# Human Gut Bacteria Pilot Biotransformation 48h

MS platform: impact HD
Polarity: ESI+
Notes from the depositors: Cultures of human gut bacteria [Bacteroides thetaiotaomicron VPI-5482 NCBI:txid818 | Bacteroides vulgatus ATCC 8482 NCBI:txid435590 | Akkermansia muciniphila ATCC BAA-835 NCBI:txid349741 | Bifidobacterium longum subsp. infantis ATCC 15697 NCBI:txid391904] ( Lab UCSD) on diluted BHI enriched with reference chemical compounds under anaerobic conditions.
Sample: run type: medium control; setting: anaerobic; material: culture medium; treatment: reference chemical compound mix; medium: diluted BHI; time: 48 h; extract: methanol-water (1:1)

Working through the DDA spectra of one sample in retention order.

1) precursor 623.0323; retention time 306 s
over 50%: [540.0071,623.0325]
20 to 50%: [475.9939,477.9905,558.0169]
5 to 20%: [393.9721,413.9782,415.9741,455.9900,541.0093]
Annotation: Unknown.

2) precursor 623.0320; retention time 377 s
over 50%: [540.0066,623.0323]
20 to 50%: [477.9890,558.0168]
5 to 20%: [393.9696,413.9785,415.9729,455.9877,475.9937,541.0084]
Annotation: Unassigned.

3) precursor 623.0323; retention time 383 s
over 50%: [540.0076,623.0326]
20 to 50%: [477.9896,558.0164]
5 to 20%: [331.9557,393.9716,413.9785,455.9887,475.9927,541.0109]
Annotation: Unassigned.

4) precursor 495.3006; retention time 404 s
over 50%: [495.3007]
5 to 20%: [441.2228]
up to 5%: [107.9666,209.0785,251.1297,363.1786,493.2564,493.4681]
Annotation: Unknown.

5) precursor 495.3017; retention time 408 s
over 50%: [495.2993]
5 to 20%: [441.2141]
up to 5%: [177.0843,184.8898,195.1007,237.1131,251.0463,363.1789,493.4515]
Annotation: No annotation.
